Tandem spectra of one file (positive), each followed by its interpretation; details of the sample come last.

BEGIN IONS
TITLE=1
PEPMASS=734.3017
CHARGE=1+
55.9296 5
128.8322 5
137.0597 100 C8H9O2+
175.0757 35 C11H11O2+
189.0908 6 C12H13O2+
205.0860 25 C12H13O3+
212.2191 6
217.0857 10 C13H13O3+
231.8111 6
235.0973 9 C13H15O4+
323.1307 6
335.1267 7 C21H19O4+
365.1406 8
633.3690 6
721.6192 6
END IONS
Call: Likely formula C36H44O15 ([M+NH4]+, ion C36H48NO15+). Eluted at 285 s.

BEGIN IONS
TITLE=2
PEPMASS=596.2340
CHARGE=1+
72.9009 5
105.9090 7
107.0495 67 C7H7O+
133.0648 63 C9H9O+
161.0591 12 C10H9O2+
175.0753 46 C11H11O2+
189.0546 69 C11H9O3+
193.0862 48 C11H13O3+
207.0652 100 C11H11O4+
337.3850 9
399.1438 74 C22H23O7+
435.3688 7
END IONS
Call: Likely formula C28H34O13 ([M+NH4]+, ion C28H38NO13+). Eluted at 285 s.

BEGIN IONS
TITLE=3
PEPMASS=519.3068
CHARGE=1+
84.0810 8 C5H10N+
110.0967 19 C7H12N+
137.0596 13 C8H9O2+
240.7995 4
279.2500 5
294.2047 24
311.1278 8
337.4135 11
365.1392 6
414.2286 12 C24H32NO5+
430.2232 9 C24H32NO6+
432.2383 57 C24H34NO6+
448.1529 11
448.2331 5 C24H34NO7+
483.2835 11 C28H39N2O5+
501.2959 100 C28H41N2O6+
519.3085 28 precursor
END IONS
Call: Ion C28H43N2O7+; neutral C28H42N2O7, RDBE 9; structure open. Eluted at 286 s.

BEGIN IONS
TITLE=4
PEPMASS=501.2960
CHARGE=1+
84.0813 6 C5H10N+
129.1387 6 C7H17N2+
155.1175 4 C8H15N2O+
180.1792 3
263.1818 2
311.1248 4 C14H19N2O6+
365.9793 3
376.3711 3
412.2078 3
414.2266 30 C24H32NO5+
430.2221 27 C24H32NO6+
483.2835 20 C28H39N2O5+
501.2956 100 precursor
END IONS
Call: Formula only (level 4): ion C28H41N2O6+; adduct uncertain. Possibly an in-source product of scan 3. Eluted at 287 s.

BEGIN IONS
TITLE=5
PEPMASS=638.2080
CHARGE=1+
85.0291 13 C4H5O2+
127.0389 18 C6H7O3+
137.0596 53 C8H9O2+
145.0493 9 C6H9O4+
151.0173 7
189.1505 7
261.7710 8
264.2383 8
265.0873 8 C17H13O3+
293.0806 12 C18H13O4+
297.1113 9 C18H17O4+
305.0820 8 C19H13O4+
307.0956 14 C19H15O4+
325.1070 100 C19H17O5+
337.1073 22 C20H17O5+
337.4169 16
343.1183 50 C19H19O6+
355.1171 14 C20H19O6+
415.1159 11
569.3795 8
END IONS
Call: Likely formula C29H32O15 ([M+NH4]+, ion C29H36NO15+). Eluted at 288 s.

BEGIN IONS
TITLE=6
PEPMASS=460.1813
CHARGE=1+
69.0341 8 C4H5O+
81.0341 7 C5H5O+
85.0289 92 C4H5O2+
87.0082 11 C3H3O3+
97.0287 26 C5H5O2+
99.0444 11 C5H7O2+
103.0394 12 C4H7O3+
105.0186 55 C3H5O4+
109.0286 25 C6H5O2+
127.0391 100 C6H7O3+
145.0495 63 C6H9O4+
147.0284 7 C5H7O5+
159.0289 28 C6H7O5+
173.0961 4
177.0910 8 C11H13O2+
189.0394 26 C7H9O6+
201.0908 17
219.1022 31 C13H15O3+
231.0500 29 C9H11O7+
243.1010 8
261.1115 8
285.1125 12
END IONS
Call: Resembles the [M+NH4]+ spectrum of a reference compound (Cc1cc(OC2OC(COC(=O)CC(=O)O)C(O)C(O)C2O)c(C(C)C)cc1O, m/z 432.1864); the precursor differs by +CO. (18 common, 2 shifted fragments) Ion C20H30NO11+, neutral C20H26O11. The formula is firmer than the structure. Eluted at 288 s.

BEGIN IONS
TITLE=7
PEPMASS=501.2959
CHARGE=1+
82.8758 2
84.0812 8 C5H10N+
110.0966 3 C7H12N+
112.1125 3 C7H14N+
129.1388 5 C7H17N2+
151.1361 3
311.1263 5
337.4158 4
380.2220 2 C24H30NO3+
390.1972 2
414.2274 34 C24H32NO5+
430.2221 34 C24H32NO6+
448.0049 2
483.2855 17 C28H39N2O5+
501.2955 100 precursor
END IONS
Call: The ion is best explained as C28H41N2O6+. Co-elutes with scan 3, which gives this ion as a fragment: possibly formed in the source. Eluted at 288 s.

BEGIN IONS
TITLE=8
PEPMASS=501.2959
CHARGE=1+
83.0766 2
84.0814 12 C5H10N+
110.0966 5 C7H12N+
128.9947 3
155.1186 2
237.9645 2
265.9532 2
311.1293 4 C19H19O4+
414.2274 69 C24H32NO5+
430.2217 33 C24H32NO6+
483.2861 31 C28H39N2O5+
501.2957 100 precursor
END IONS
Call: Precursor ion composition C28H41N2O6+; no structure assigned. Possibly an in-source product of scan 3. Eluted at 289 s.

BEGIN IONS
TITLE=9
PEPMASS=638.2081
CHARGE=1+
56.0290 4
85.0292 15 C4H5O2+
97.0289 6 C5H5O2+
127.0390 26 C6H7O3+
137.0596 53 C8H9O2+
207.0664 6 C11H11O4+
293.0802 7 C18H13O4+
297.1137 7 C18H17O4+
307.0976 16 C19H15O4+
325.1067 100 C19H17O5+
337.1081 15 C20H17O5+
343.1192 31 C19H19O6+
355.1179 10 C20H19O6+
535.1633 5
END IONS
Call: Likely formula C29H32O15 ([M+NH4]+, ion C29H36NO15+). Eluted at 289 s.

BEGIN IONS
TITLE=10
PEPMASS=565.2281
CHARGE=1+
71.0497 8 C4H7O+
85.0288 15 C4H5O2+
109.0287 7 C6H5O2+
125.0963 8 C8H13O+
127.0390 13 C6H7O3+
159.0295 6 C6H7O5+
159.0428 5
195.0802 5 C14H11O+
197.0595 4 C13H9O2+
199.1600 4
201.0916 5 C13H13O2+
211.1118 14 C15H15O+
213.0900 6
221.0957 5 C16H13O+
225.0909 5 C15H13O2+
239.1065 6 C16H15O2+
263.1428 25 C19H19O+
281.1534 41 C19H21O2+
299.1638 100 C19H23O3+
299.1961 7
317.1753 12 C19H25O4+
337.3935 7
END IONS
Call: Composition C28H37O12+; not identified further. Eluted at 291 s.

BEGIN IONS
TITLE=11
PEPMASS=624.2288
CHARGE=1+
85.0289 17 C4H5O2+
97.0286 8 C5H5O2+
105.0187 6 C3H5O4+
109.0286 12 C6H5O2+
127.0391 23 C6H7O3+
137.0598 56 C8H9O2+
145.0490 9 C6H9O4+
159.0294 7 C6H7O5+
161.0599 8 C10H9O2+
163.0749 11 C10H11O2+
175.0753 100 C11H11O2+
187.0755 22 C12H11O2+
189.0911 7 C12H13O2+
205.0859 24 C12H13O3+
235.0966 13 C13H15O4+
271.0962 6 C16H15O4+
291.1009 14 C19H15O3+
311.1259 12
323.1270 21 C20H19O4+
325.1421 7 C20H21O4+
341.1378 12 C20H21O5+
543.3997 6
END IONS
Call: Likely formula C29H34O14 ([M+NH4]+, ion C29H38NO14+). Eluted at 299 s.
Ranked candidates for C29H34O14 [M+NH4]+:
COc1cc(C2OCC3C(c4ccc(OC5OC(COC(=O)CC(=O)O)C(O)C(O)C5O)c(OC)c4)OCC23)ccc1O (in silico) 15%
none of these 85%

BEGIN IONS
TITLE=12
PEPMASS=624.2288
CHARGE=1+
81.0339 4 C5H5O+
85.0290 18 C4H5O2+
97.0288 6 C5H5O2+
105.0185 9 C3H5O4+
109.0287 8 C6H5O2+
127.0389 27 C6H7O3+
137.0596 55 C8H9O2+
145.0497 13 C6H9O4+
159.0287 13 C6H7O5+
163.0748 10 C10H11O2+
175.0753 100 C11H11O2+
187.0755 12 C12H11O2+
189.0909 7 C12H13O2+
205.0862 22 C12H13O3+
217.0856 5 C13H13O3+
235.0967 20 C13H15O4+
271.0948 5
291.1012 11 C19H15O3+
311.1266 8 C19H19O4+
323.1275 18 C20H19O4+
325.1414 5
341.1375 16 C20H21O5+
END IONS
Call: Likely formula C29H34O14 ([M+NH4]+, ion C29H38NO14+). Class: Lignan glycosides. Eluted at 299 s.
Ranked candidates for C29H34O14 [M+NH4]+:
COc1cc(C2OCC3C(c4ccc(OC5OC(COC(=O)CC(=O)O)C(O)C(O)C5O)c(OC)c4)OCC23)ccc1O (in silico) 15%
none of these 85%

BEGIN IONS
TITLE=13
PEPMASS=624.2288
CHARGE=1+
85.0290 19 C4H5O2+
87.0081 6 C3H3O3+
97.0287 10 C5H5O2+
105.0184 11 C3H5O4+
109.0285 8 C6H5O2+
127.0391 36 C6H7O3+
137.0596 68 C8H9O2+
145.0495 13 C6H9O4+
159.0287 12 C6H7O5+
163.0749 8 C10H11O2+
175.0753 100 C11H11O2+
187.0753 23 C12H11O2+
189.0910 9 C12H13O2+
205.0857 23 C12H13O3+
217.0860 7 C13H13O3+
231.0493 8 C9H11O7+
235.0959 27 C13H15O4+
271.0966 12 C16H15O4+
291.1019 8 C19H15O3+
311.1273 10 C19H19O4+
323.1268 17 C20H19O4+
341.1386 19 C20H21O5+
END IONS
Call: Likely formula C29H34O14 ([M+NH4]+, ion C29H38NO14+). Class: Lignan glycosides. Eluted at 300 s.
Ranked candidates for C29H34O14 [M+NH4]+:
COc1cc(C2OCC3C(c4ccc(OC5OC(COC(=O)CC(=O)O)C(O)C(O)C5O)c(OC)c4)OCC23)ccc1O (in silico) 15%
none of these 85%

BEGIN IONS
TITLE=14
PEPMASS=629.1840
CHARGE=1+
100.0434 4
101.0628 3
162.9809 3
271.0431 5 C9H12NaO8+
437.9488 4
502.5266 4
543.1826 15 C26H32NaO11+
585.1937 55 C28H34NaO12+
629.1839 100 precursor
END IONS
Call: Likely formula C29H34O14 ([M+Na]+, ion C29H34NaO14+). Eluted at 300 s.

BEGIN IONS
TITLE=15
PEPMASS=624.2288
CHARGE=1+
81.0340 7 C5H5O+
85.0289 26 C4H5O2+
87.0083 6 C3H3O3+
97.0288 12 C5H5O2+
105.0186 12 C3H5O4+
109.0285 11 C6H5O2+
127.0390 39 C6H7O3+
137.0596 61 C8H9O2+
145.0494 22 C6H9O4+
159.0291 13 C6H7O5+
175.0752 100 C11H11O2+
187.0749 25 C12H11O2+
189.0906 8 C12H13O2+
205.0861 24 C12H13O3+
217.0856 6 C13H13O3+
231.0491 9 C9H11O7+
235.0967 30 C13H15O4+
271.0961 11 C16H15O4+
291.1014 9 C19H15O3+
311.1273 8 C19H19O4+
323.1281 19 C20H19O4+
341.1379 18 C20H21O5+
END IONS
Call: Likely formula C29H34O14 ([M+NH4]+, ion C29H38NO14+). Eluted at 301 s.
Ranked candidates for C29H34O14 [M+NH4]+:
COc1cc(C2OCC3C(c4ccc(OC5OC(COC(=O)CC(=O)O)C(O)C(O)C5O)c(OC)c4)OCC23)ccc1O (in silico) 15%
none of these 85%

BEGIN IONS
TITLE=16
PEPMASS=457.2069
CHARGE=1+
85.0289 8 C4H5O2+
87.9557 3
107.0862 4
127.0390 5 C6H7O3+
133.1011 28 C10H13+
137.0961 14 C9H13O+
149.1319 5 C11H17+
151.1119 23 C10H15O+
165.1273 9 C11H17O+
191.1427 20 C13H19O+
209.1534 100 C13H21O2+
337.4152 6
394.6527 4
END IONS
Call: Likely formula C22H32O10 ([M+H]+, ion C22H33O10+). Eluted at 303 s.
Ranked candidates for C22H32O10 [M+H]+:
CC1=CC(=O)CC(C)(C)C1C=CC(C)OC1OC(COC(=O)CC(=O)O)C(O)C(O)C1O (in silico) 19%
none of these 81%

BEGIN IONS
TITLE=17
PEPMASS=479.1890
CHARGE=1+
56.9179 2
67.9661 3
161.1388 3
205.9386 3
289.0520 4 C9H14NaO9+
393.1877 11 C19H30NaO7+
435.1982 41 C21H32NaO8+
479.1882 100 precursor
END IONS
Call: Likely formula C22H32O10 ([M+Na]+, ion C22H32NaO10+). Eluted at 309 s.
Ranked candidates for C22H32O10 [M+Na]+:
CC1=CC(=O)CC(C)(C)C1C=CC(C)OC1OC(COC(=O)CC(=O)O)C(O)C(O)C1O (in silico) 16%
none of these 84%

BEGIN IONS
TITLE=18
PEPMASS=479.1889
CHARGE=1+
82.8757 5
85.8798 4
86.0136 3
209.9625 4
269.2756 4
289.0530 6 C9H14NaO9+
393.1893 9 C19H30NaO7+
435.1990 46 C21H32NaO8+
479.1890 100 precursor
END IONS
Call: Likely formula C22H32O10 ([M+Na]+, ion C22H32NaO10+). Eluted at 310 s.
Ranked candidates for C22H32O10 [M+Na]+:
CC1=CC(=O)CC(C)(C)C1C=CC(C)OC1OC(COC(=O)CC(=O)O)C(O)C(O)C1O (in silico) 16%
none of these 84%

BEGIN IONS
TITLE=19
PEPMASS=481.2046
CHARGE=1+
107.8669 1
132.1170 1
184.9327 2
233.1505 8 C13H22NaO2+
271.0420 4 C9H12NaO8+
289.0531 2
377.1929 2
395.2037 14 C19H32NaO7+
419.2009 4
421.3636 1
437.2144 45 C21H34NaO8+
481.2040 100 precursor
END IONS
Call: Likely formula C22H34O10 ([M+Na]+, ion C22H34NaO10+). Eluted at 312 s.
Ranked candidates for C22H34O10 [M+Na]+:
CC1=CC(=O)CC(C)(C)C1CCC(C)OC1OC(COC(=O)CC(=O)O)C(O)C(O)C1O 35%
none of these 65%

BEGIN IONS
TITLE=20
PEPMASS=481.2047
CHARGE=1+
70.0100 3
78.9702 4
105.8605 4
233.1512 9 C13H22NaO2+
289.0532 37 C9H14NaO9+
395.2028 10 C19H32NaO7+
437.2137 45 C21H34NaO8+
463.1946 12 C22H32NaO9+
481.2044 100 precursor
END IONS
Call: Likely formula C22H34O10 ([M+Na]+, ion C22H34NaO10+). Eluted at 313 s.
Ranked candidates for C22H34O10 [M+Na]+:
CC1=CC(O)CC(C)(C)C1C=CC(C)OC1OC(COC(=O)CC(=O)O)C(O)C(O)C1O (in silico) 10%
CC1=C(C=CC(C)O)C(C)(C)CC(OC2OC(COC(=O)CC(=O)O)C(O)C(O)C2O)C1 (in silico) 4%
none of these 86%

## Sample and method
Source: Psilotum nudum
MS platform: Orbitrap Fusion
Study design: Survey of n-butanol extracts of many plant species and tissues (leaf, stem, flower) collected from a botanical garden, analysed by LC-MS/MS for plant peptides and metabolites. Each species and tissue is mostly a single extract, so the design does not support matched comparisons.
Setting: botanical garden, adult live plants
Material: stem
Project: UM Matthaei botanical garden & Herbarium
